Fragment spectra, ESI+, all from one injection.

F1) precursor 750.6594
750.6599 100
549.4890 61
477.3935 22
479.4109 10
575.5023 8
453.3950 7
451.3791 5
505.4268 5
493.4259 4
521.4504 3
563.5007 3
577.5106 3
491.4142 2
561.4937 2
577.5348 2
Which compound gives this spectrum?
Assigned ions: 549.4890 C35H65O4+, 477.3935 C30H53O4+. Level 3: TG 43:2 | C46H84O6 | [M+NH4]+. Eluted at 571 s.

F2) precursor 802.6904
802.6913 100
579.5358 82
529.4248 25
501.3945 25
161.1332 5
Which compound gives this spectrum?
Composition C48H93NNaO6+; not identified further. This ion alone may not settle the call. Confidence 0.93. Eluted at 599 s.

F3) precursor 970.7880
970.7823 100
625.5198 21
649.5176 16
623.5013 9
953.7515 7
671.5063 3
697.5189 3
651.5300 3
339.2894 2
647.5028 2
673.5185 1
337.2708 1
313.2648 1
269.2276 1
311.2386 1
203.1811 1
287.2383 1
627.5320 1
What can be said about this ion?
Fragments: 649.5176 C43H69O4+, 625.5198 C41H69O4+, 623.5013 C41H67O4+. Composition C63H104NO6+; not identified further. Class: Glycerolipids. Confidence 0.99. Eluted at 606 s.

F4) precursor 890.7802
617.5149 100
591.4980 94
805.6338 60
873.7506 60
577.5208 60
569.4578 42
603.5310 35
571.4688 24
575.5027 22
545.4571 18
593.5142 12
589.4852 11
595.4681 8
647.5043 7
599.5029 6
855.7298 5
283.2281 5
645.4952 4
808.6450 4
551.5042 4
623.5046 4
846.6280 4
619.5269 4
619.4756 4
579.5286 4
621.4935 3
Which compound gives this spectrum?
Main product ions: 617.5149 C39H69O5+, 593.5142 C37H69O5+, 591.4980 C37H67O5+, 577.5208 C37H69O4+, 575.5027 C37H67O4+, 545.4571 C35H61O4+. Likely formula C55H100O7 ([M+NH4]+, ion C55H104NO7+). Class: Glycerolipids. Confidence 0.94. Eluted at 580 s.

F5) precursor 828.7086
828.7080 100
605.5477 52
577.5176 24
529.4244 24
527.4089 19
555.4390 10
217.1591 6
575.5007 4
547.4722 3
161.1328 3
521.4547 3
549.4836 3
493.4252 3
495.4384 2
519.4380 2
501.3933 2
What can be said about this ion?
Assigned ions: 577.5176 C37H69O4+, 555.4390 C36H59O4+, 547.4722 C35H63O4+, 529.4244 C34H57O4+, 527.4089 C34H55O4+, 217.1591 C15H21O+. triacylglycerol; TG 49:5; C52H90O6; [M+NH4]+. Eluted at 594 s.

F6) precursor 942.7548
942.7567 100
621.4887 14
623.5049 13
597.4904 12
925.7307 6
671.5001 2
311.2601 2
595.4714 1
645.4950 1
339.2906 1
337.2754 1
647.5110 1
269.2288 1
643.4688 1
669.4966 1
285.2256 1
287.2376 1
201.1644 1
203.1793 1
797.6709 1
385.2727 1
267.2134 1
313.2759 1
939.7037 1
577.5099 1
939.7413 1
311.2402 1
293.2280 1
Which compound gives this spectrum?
Assigned ions: 623.5049 C41H67O4+, 621.4887 C41H65O4+, 597.4904 C39H65O4+. Lipid: TG 58:11 (C61H96O6, [M+NH4]+). Eluted at 593 s.

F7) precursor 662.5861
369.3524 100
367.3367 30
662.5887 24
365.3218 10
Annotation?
Main product ions: 369.3524 C27H45+, 367.3367 C27H43+, 365.3218 C27H41+. Lipid: CE 18:4 (C45H72O2, [M+NH4]+). Eluted at 624 s.

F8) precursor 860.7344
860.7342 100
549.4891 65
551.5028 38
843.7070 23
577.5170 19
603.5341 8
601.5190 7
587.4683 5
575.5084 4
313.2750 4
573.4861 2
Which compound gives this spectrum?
Fragments: 843.7070 C53H95O7+, 551.5028 C35H67O4+, 549.4891 C35H65O4+. Likely formula C53H94O7 ([M+NH4]+, ion C53H98NO7+). Confidence 0.98. Eluted at 587 s.

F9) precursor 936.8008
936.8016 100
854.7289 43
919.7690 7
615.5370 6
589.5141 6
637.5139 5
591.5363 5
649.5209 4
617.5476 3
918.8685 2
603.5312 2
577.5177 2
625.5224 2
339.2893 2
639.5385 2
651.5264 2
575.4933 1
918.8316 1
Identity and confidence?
Assigned ions: 854.7289 C54H96NO6+, 615.5370 C40H71O4+, 591.5363 C38H71O4+. Composition C60H106NO6+; not identified further. Class: Glycerolipids. Confidence 0.99. Eluted at 623 s.

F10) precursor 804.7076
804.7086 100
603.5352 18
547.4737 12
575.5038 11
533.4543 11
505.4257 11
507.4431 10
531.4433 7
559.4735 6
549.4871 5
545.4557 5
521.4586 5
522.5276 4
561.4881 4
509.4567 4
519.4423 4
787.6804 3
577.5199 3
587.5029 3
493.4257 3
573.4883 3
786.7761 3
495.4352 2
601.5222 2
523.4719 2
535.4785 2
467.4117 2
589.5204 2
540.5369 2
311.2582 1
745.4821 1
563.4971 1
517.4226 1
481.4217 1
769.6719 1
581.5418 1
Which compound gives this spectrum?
Fragments: 603.5352 C39H71O4+, 547.4737 C35H63O4+. Composition C50H94NO6+; not identified further. Class: Glycerolipids. Confidence 0.99. Eluted at 591 s.

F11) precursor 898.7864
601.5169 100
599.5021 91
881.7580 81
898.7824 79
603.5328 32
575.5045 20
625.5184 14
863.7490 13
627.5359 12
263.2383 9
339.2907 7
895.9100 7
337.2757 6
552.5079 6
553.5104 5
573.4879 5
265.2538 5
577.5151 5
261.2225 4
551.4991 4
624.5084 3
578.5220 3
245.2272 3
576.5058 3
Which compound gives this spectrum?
Assigned ions: 881.7580 C57H101O6+, 599.5021 C39H67O4+. triacylglycerol; TG 54:5; C57H100O6; [M+NH4]+. Eluted at 617 s.

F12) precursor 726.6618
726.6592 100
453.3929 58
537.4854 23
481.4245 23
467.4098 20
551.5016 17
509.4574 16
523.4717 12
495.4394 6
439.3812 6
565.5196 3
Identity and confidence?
Fragment formulas: 551.5016 C35H67O4+, 481.4245 C30H57O4+, 467.4098 C29H55O4+, 453.3929 C28H53O4+. [M+NH4]+ of TG 41:0, C44H84O6 (rule-based lipid annotation). Eluted at 578 s.

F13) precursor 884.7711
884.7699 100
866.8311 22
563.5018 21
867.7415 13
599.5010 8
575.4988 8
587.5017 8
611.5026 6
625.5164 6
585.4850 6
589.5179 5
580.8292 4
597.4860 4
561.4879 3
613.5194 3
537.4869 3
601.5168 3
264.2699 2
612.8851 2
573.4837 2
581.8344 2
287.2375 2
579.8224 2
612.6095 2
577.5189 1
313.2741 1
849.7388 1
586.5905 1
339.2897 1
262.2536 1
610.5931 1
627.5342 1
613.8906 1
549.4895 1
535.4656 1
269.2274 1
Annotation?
Assigned ions: 867.7415 C56H99O6+, 611.5026 C40H67O4+, 587.5017 C38H67O4+, 563.5018 C36H67O4+. Lipid: TG 53:5 (C56H98O6, [M+NH4]+). Eluted at 615 s.

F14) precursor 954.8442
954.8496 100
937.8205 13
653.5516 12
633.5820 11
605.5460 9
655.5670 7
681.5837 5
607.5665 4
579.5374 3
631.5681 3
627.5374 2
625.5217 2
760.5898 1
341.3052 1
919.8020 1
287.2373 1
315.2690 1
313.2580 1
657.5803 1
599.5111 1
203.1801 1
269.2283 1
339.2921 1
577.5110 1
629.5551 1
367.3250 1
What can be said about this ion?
Fragments: 937.8205 C61H109O6+, 653.5516 C43H73O4+. Lipid: TG 58:5 (C61H108O6, [M+NH4]+). Eluted at 651 s.

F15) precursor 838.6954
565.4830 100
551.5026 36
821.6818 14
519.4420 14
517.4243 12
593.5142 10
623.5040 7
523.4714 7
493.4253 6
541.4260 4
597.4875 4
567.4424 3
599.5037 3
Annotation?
Main product ions: 565.4830 C35H65O5+, 551.5026 C35H67O4+. Likely formula C53H88O6 ([M+NH4]+, ion C53H92NO6+). Class: Glycerolipids. Confidence 0.92. Eluted at 569 s.

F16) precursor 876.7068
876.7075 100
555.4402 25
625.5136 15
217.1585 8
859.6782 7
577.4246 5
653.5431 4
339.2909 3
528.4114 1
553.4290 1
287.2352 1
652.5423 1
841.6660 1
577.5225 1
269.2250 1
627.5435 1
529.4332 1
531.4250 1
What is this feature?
Main product ions: 555.4402 C36H59O4+, 217.1585 C15H21O+. Likely formula C56H90O6 ([M+NH4]+, ion C56H94NO6+). Class: Glycerolipids. Confidence 0.92. Eluted at 575 s.

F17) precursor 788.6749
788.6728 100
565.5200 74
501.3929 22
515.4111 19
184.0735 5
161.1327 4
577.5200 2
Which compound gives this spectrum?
Composition C47H91NNaO6+; not identified further. This ion alone may not settle the call. Confidence 0.92. Eluted at 586 s.

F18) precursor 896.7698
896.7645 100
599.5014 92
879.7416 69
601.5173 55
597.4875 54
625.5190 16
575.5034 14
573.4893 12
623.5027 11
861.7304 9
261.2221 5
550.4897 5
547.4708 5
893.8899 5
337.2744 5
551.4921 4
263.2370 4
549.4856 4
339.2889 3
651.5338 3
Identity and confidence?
Main product ions: 879.7416 C57H99O6+, 601.5173 C39H69O4+, 597.4875 C39H65O4+. [M+NH4]+ of TG 54:6, C57H98O6 (rule-based lipid annotation). Eluted at 607 s.

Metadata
Organism: Homo sapiens
Clinical group: treatment-resistant depression
Material: blood plasma
Treatment: electroconvulsive therapy
Time: about 3 weeks, before tenth ECT
Method: QTOF positive mode
Dataset: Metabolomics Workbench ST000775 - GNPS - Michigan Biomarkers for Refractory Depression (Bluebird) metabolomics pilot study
